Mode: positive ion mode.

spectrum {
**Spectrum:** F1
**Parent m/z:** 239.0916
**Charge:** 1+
81.0700 1, 89.0598 2, 91.0544 1, 93.0699 1, 95.0492 6 C6H7O+, 95.0855 1, 105.0335 100 C7H5O+, 105.0697 1, 107.0855 1, 109.1012 2
117.0547 44 C5H9O3+, 119.0856 4, 121.1012 1, 123.0805 1, 133.1012 4, 137.0961 2, 147.0805 1, 147.1169 1, 149.0598 88 C9H9O2+ (C3H6O3 lost), 161.0961 5 C11H13O+ (CH2O4 lost)
161.1325 2, 163.0755 2, 165.0912 2, 175.1481 1, 179.1066 3, 189.0908 2, 193.1223 2, 193.1588 1, 207.1015 3, 221.1176 1
221.1535 3
}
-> C12H15O5+; most likely C12H14O5 as [M+H]+. No structure assigned. Class: Benzene and substituted derivatives. RT = 7.6 min

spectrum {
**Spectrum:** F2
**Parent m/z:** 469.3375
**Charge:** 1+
81.0700 1, 83.0858 6 C6H11+, 85.0649 3, 87.0442 12 C4H7O2+, 87.0806 8 C5H11O+, 89.0598 100 C4H9O2+, 93.0701 1, 95.0857 1, 101.0599 10 C5H9O2+, 101.0962 22 C6H13O+
103.0755 26 C5H11O2+, 107.0704 3, 107.0855 1, 115.1118 8 C7H15O+, 117.0911 6 C6H13O2+, 119.0854 1, 129.0910 3, 130.0864 2, 131.0705 2, 131.1068 10 C7H15O2+
133.0860 27, 142.1228 2, 145.1225 17 C8H17O2+, 147.1017 4, 159.1381 14 C9H19O2+, 161.1178 1, 175.1333 2, 177.1126 5 C8H17O4+, 189.1488 4, 191.1284 2
203.1640 4, 447.3430 1
}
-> Composition C23H49O9+; not identified further. RT = 8.0 min

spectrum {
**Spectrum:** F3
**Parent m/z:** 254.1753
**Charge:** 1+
105.0699 1, 117.0700 4, 121.0649 5 C8H9O+, 159.1170 73 C12H15+ (C2H9NO3 lost), 177.0912 40 C11H13O2+ (C3H11NO lost), 180.1747 1, 191.1067 4, 219.1383 100 C14H19O2+ (H2O + NH3 lost), 222.1486 1, 254.1756 3 C14H24NO3+ (precursor)
}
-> C14H24NO3+; most likely C14H20O3 as [M+NH4]+. No structure assigned. Class: Prenol lipids. RT = 7.9 min

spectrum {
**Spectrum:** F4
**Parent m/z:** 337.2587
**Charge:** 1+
81.0701 12 C6H9+, 85.0650 23 C5H9O+, 87.0806 100 C5H11O+, 93.0700 10 C7H9+, 95.0857 11 C7H11+, 103.0755 13 C5H11O2+, 107.0857 12 C8H11+, 109.1015 10 C8H13+, 115.0755 10 C6H11O2+, 117.0548 15 C5H9O3+
117.0912 34 C6H13O2+, 119.0856 12 C9H11+, 121.1011 9 C9H13+, 131.0705 13 C6H11O3+, 135.0807 9 C9H11O+, 143.1067 14 C8H15O2+, 145.1225 90 C8H17O2+, 157.1016 9 C12H13+, 161.0964 9 C11H13O+, 171.1166 10 C13H15+
175.1120 9 C12H15O+, 199.1117 12, 203.1646 19 C11H23O3+, 213.1280 12, 217.1228 10, 231.1383 15, 241.1227 9, 245.1541 10, 259.1332 17, 273.1487 12
273.1851 10, 277.1448 9, 301.1804 9, 319.1542 11, 319.1912 10, 337.2577 9 C17H37O6+ (precursor)
}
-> C17H37O6+; most likely C17H36O6 as [M+H]+. No structure assigned. Class: Organooxygen compounds. RT = 7.5 min.
Ranked candidates for C17H36O6 [M+H]+: CCOCC(C)OCC(C)OCC(C)OCC(C)OCC(C)O: 0.34; CCOC(C)COC(C)COC(C)COC(C)COC(C)CO: 0.13; something else: 0.53

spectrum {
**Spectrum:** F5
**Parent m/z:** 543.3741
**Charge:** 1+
83.0858 1, 85.0651 2, 87.0443 19 C4H7O2+, 87.0807 2, 89.0599 100 C4H9O2+, 97.1016 1, 101.0599 3, 101.0962 2, 103.0755 24 C5H11O2+, 107.0704 3
115.1119 13 C7H15O+, 117.0912 7 C6H13O2+, 129.0912 3, 130.0863 2, 131.0705 5 C6H11O3+, 131.1068 3, 133.0861 56, 147.1019 2, 159.1382 17 C9H19O2+, 161.1176 1
173.1174 1, 175.0970 3, 177.1124 11 C8H17O4+, 221.1385 2, 447.3484 1
}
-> Composition C26H55O11+; not identified further. Class: Organooxygen compounds. RT = 7.7 min

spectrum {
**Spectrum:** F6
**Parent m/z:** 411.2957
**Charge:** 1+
81.0701 1, 83.0858 2, 85.0649 2, 87.0443 9 C4H7O2+, 87.0806 4 C5H11O+, 89.0599 100 C4H9O2+, 93.0702 1, 95.0858 1, 97.1014 2, 101.0599 6 C5H9O2+
101.0962 3, 103.0755 43 C5H11O2+, 105.0698 1, 107.0704 3, 107.0854 1, 109.0651 1, 115.1119 24 C7H15O+, 117.0548 1, 117.0911 4 C6H13O2+, 119.0860 1
121.1008 1, 129.0912 2, 130.0862 1, 131.0705 3, 131.1068 9 C7H15O2+, 133.0861 45, 145.1227 2, 147.1017 6 C7H15O3+, 149.0964 1, 151.0966 2
159.1382 25 C9H19O2+, 161.0965 1, 177.1125 10 C8H17O4+, 191.1277 3, 235.1538 1, 297.1902 2
}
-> C20H43O8+; most likely C20H42O8 as [M+H]+. No structure assigned. Class: Organooxygen compounds. RT = 7.5 min

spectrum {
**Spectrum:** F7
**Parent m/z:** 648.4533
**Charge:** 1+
85.0649 2, 87.0442 23 C4H7O2+, 89.0598 100 C4H9O2+, 97.1015 1, 101.0599 2, 101.0962 1, 103.0755 18 C5H11O2+, 107.0704 2, 113.0598 1, 115.1119 15 C7H15O+
117.0911 10 C6H13O2+, 129.0910 3, 130.0864 1, 131.0704 6 C6H11O3+, 131.1068 2, 133.0861 66, 145.1227 1, 147.1018 3, 159.1382 17 C9H19O2+, 161.1175 2
173.1174 2, 175.0967 5 C8H15O4+, 177.1124 19 C8H17O4+, 191.1278 1, 219.1232 2, 221.1387 3, 283.1751 2, 447.3471 1, 499.3127 1, 648.4529 4 C30H66NO13+ (precursor)
}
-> C30H66NO13+; most likely C30H62O13 as [M+NH4]+. No structure assigned. Class: Organooxygen compounds. RT = 7.8 min

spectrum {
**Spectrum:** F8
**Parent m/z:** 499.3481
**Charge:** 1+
85.0649 1, 87.0443 17 C4H7O2+, 87.0807 2, 89.0599 100 C4H9O2+, 97.1015 1, 101.0599 2, 101.0962 2, 103.0755 24 C5H11O2+, 107.0704 2, 115.1119 14 C7H15O+
117.0911 8 C6H13O2+, 129.0912 2, 130.0863 1, 131.0704 4 C6H11O3+, 131.1068 2, 133.0861 58, 147.1016 2, 159.1382 15 C9H19O2+, 173.1178 1, 175.0972 3
175.1329 1, 177.1124 11 C8H17O4+, 221.1384 1, 447.3487 1
}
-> Composition C24H51O10+; not identified further. Class: Organooxygen compounds. RT = 7.6 min

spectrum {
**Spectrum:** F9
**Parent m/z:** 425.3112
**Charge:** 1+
81.0701 2, 83.0857 9 C6H11+, 85.0650 3, 87.0442 8 C4H7O2+, 87.0806 11 C5H11O+, 89.0599 100 C4H9O2+, 93.0701 2, 95.0856 2, 101.0598 8 C5H9O2+, 101.0962 32 C6H13O+
103.0755 12 C5H11O2+, 107.0704 3, 107.0856 2, 109.1013 1, 115.0755 2, 117.0911 10 C6H13O2+, 119.0860 1, 121.1010 1, 129.0911 3, 130.0868 2
131.1068 10 C7H15O2+, 133.0861 9, 133.1009 1, 142.1226 3, 145.1225 24 C8H17O2+, 147.0807 4, 147.1018 5 C7H15O3+, 159.1183 1, 159.1381 10 C9H19O2+, 171.0802 2
173.0964 3, 175.1332 4, 187.1116 1, 189.1487 4 C10H21O3+, 191.1280 2, 203.1642 5 C11H23O3+
}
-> C21H45O8+; most likely C21H44O8 as [M+H]+. No structure assigned. RT = 8.0 min.
Ranked candidates for C21H44O8 [M+H]+: CCCCOCCOCCOCCOCCOCCOCCOCCOC(C)C: 0.07; CCCCOCCOCCOCCOCCOCCOCCOCCOCCC (in silico): 0.06; something else: 0.87

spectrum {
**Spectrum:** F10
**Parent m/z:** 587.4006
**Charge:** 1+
85.0653 2, 87.0443 21 C4H7O2+, 87.0808 2, 89.0599 100 C4H9O2+, 97.1014 1, 101.0598 3, 101.0961 2, 103.0755 20 C5H11O2+, 107.0705 3, 115.1119 12 C7H15O+
117.0912 9 C6H13O2+, 129.0911 2, 130.0863 2, 131.0706 5 C6H11O3+, 131.1066 2, 133.0861 56, 145.1224 1, 147.1015 2, 159.1382 14 C9H19O2+, 161.1172 1
173.1174 1, 175.0974 3, 177.1125 12 C8H17O4+, 221.1379 2, 447.3484 1
}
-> Composition C28H59O12+; not identified further. Class: Organooxygen compounds. RT = 7.7 min

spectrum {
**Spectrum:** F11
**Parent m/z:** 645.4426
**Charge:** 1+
83.0858 1, 85.0652 3, 87.0443 20 C4H7O2+, 87.0807 4 C5H11O+, 89.0599 100 C4H9O2+, 101.0600 5 C5H9O2+, 101.0960 2, 103.0756 33 C5H11O2+, 107.0703 2, 115.1120 13 C7H15O+
117.0913 10 C6H13O2+, 127.0756 2, 129.0912 4 C7H13O2+, 130.0863 2, 131.0705 5 C6H11O3+, 131.1070 6 C7H15O2+, 133.0862 57, 145.1228 2, 147.1016 3, 159.1383 24 C9H19O2+
161.1181 2, 173.1179 2, 175.0973 3, 175.1332 2, 177.1126 13 C8H17O4+, 221.1388 1, 447.3500 2
}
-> Composition C31H65O13+; not identified further. Class: Organooxygen compounds. RT = 8.2 min

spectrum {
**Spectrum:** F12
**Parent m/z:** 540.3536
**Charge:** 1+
83.0494 2, 87.0442 5 C4H7O2+, 88.0758 4, 97.0649 10 C6H9O+, 98.0965 20 C6H12N+, 100.0758 3, 113.0598 8 C6H9O2+, 114.0915 2, 116.0707 24 C5H10NO2+, 116.1071 26 C6H14NO+
123.0805 31 C8H11O+, 137.0962 3, 158.1178 100 C8H16NO2+, 233.1539 15 C15H21O2+, 272.1856 2, 289.1806 1, 342.2278 3, 408.2748 4, 423.1229 1, 464.3013 1
482.3115 1, 522.3430 5 C29H48NO7+ (H2O lost), 540.3569 1 C29H50NO8+ (precursor)
}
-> C29H50NO8+; most likely C29H49NO8 as [M+H]+. No structure assigned. Class: Organooxygen compounds. RT = 7.9 min.
Ranked candidates: Erythralosamine, CCC1OC(=O)C(C)C(O)C(C)C(OC2OC(C)CC(N(C)C)C2O)C2(C)CC(C)C3(OC1(C)C=C3C)O2 as [M+H]+: 0.23; CCC1OC(=O)C(C)C(=O)C(C)C(OC2OC(C)CC(N(C)C)C2O)C(C)CC(C)C(=O)C(C)=CC1(C)O as [M+H]+: 0.12; CCC(O)C(C)(O)C1OC(=O)C(C)C(O)C(C)C(OC2OC(C)CC(N(C)C)C2O)C2(C)CC(C)=C(O2)C1C as [M+H-H2O]+: 0.07; something else: 0.58

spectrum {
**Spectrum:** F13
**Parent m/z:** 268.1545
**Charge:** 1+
117.0699 2, 121.0648 1, 145.1013 18 C11H13+, 155.0857 1, 173.0963 43 C12H13O+ (C2H9NO3 lost), 177.0911 18 C11H13O2+ (C3H9NO2 lost), 191.1068 12 C12H15O2+ (C2H7NO2 lost), 205.1225 30 C13H17O2+ (CH5NO2 lost), 233.1175 100 C14H17O3+ (H2O + NH3 lost), 251.1279 4
268.1545 2 C14H22NO4+ (precursor)
}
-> Composition C14H22NO4+; not identified further. RT = 8.0 min

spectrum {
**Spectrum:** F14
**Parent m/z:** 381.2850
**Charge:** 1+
81.0702 5 C6H9+, 85.0651 3, 87.0443 10 C4H7O2+, 87.0806 6 C5H11O+, 89.0599 100 C4H9O2+, 93.0701 4, 95.0856 5 C7H11+, 97.1014 4, 101.0599 8 C5H9O2+, 101.0962 6 C6H13O+
103.0392 6 C4H7O3+, 103.0755 50 C5H11O2+, 105.0701 4, 107.0858 5 C8H11+, 115.1119 43 C7H15O+, 117.0548 30 C5H9O3+, 117.0910 11 C6H13O2+, 119.0855 6 C9H11+, 121.1013 4, 123.0803 3
131.0858 3, 131.1069 4, 133.0861 72, 135.0809 3, 145.1013 4, 145.1224 4 C8H17O2+, 147.1018 10 C7H15O3+, 157.1015 3, 159.1382 28 C9H19O2+, 173.0962 3
173.1539 15 C10H21O2+, 191.1280 9 C9H19O4+, 209.1379 5 C9H21O5+, 243.1384 3, 253.1203 3, 303.1599 4
}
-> C19H41O7+; most likely C19H40O7 as [M+H]+. No structure assigned. Class: Organooxygen compounds. RT = 8.2 min

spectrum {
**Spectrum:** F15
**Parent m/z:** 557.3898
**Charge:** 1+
83.0858 1, 85.0650 3, 87.0442 16 C4H7O2+, 87.0806 5 C5H11O+, 89.0598 100 C4H9O2+, 97.1013 1, 101.0599 4 C5H9O2+, 101.0962 4, 103.0754 46 C5H11O2+, 107.0704 3
115.1118 18 C7H15O+, 117.0548 1, 117.0911 10 C6H13O2+, 127.0753 1, 129.0909 3, 130.0862 1, 131.0704 4 C6H11O3+, 131.1068 7 C7H15O2+, 133.0860 52, 145.1225 2
147.1016 4, 159.1381 31 C9H19O2+, 161.1177 2, 173.1173 2, 175.0969 2, 175.1332 2, 177.1123 12 C8H17O4+, 191.1281 2, 221.1386 1, 235.1539 1
447.3479 1
}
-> Composition C27H57O11+; not identified further. Class: Organooxygen compounds. RT = 8.2 min

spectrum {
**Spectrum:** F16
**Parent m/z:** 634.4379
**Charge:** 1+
87.0442 18 C4H7O2+, 89.0599 100 C4H9O2+, 101.0598 1, 103.0755 8 C5H11O2+, 107.0704 2, 115.1119 11 C7H15O+, 117.0910 5 C6H13O2+, 130.0863 1, 131.0704 6 C6H11O3+, 133.0860 71
159.1382 9 C9H19O2+, 161.1176 1, 175.0967 4 C8H15O4+, 177.1124 21 C8H17O4+, 219.1230 1, 221.1387 4, 239.1492 1, 283.1757 2, 503.3072 4 C22H47O12+, 617.4101 2
634.4387 3 C29H64NO13+ (precursor)
}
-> C29H64NO13+; most likely C29H60O13 as [M+NH4]+. No structure assigned. Class: Organooxygen compounds. RT = 7.4 min.
Ranked candidates for C29H60O13 [M+NH4]+: CCC(C)COCCOCCOCCOCCOCCOCCOCCOCCOCCOCCOCCOCCO: 0.24; CCCCCOCCOCCOCCOCCOCCOCCOCCOCCOCCOCCOCCOCCO: 0.22; CC(C)CCOCCOCCOCCOCCOCCOCCOCCOCCOCCOCCOCCOCCO (in silico): 0.03; something else: 0.51

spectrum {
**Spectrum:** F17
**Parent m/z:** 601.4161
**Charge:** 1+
83.0857 1, 85.0650 3, 87.0443 17 C4H7O2+, 87.0807 5 C5H11O+, 89.0599 100 C4H9O2+, 101.0599 5 C5H9O2+, 101.0962 3, 103.0755 39 C5H11O2+, 107.0706 2, 115.1119 16 C7H15O+
117.0912 10 C6H13O2+, 127.0754 1, 129.0910 4, 130.0860 1, 131.0704 4 C6H11O3+, 131.1069 5 C7H15O2+, 133.0861 56, 145.1228 1, 147.1018 3, 159.1382 29 C9H19O2+
161.1175 2, 173.1174 2, 175.0966 2, 175.1332 2, 177.1124 12 C8H17O4+, 191.1284 2, 221.1388 1, 235.1542 1, 447.3471 2
}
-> Composition C29H61O12+; not identified further. Class: Organooxygen compounds. RT = 8.2 min

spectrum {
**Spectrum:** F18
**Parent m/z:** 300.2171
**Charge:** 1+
81.0702 1, 85.0286 19 C4H5O2+, 99.0442 100 C5H7O2+, 139.1120 2, 157.1224 1, 158.1180 1, 163.0756 1, 241.1438 10 C13H21O4+ (C3H9N lost), 300.2186 30 C16H30NO4+ (precursor)
}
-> Composition C16H30NO4+; not identified further. Class: Fatty Acyls. RT = 7.5 min

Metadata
Source given for the study: environmental samples
Instrument: Q Exactive
Sample: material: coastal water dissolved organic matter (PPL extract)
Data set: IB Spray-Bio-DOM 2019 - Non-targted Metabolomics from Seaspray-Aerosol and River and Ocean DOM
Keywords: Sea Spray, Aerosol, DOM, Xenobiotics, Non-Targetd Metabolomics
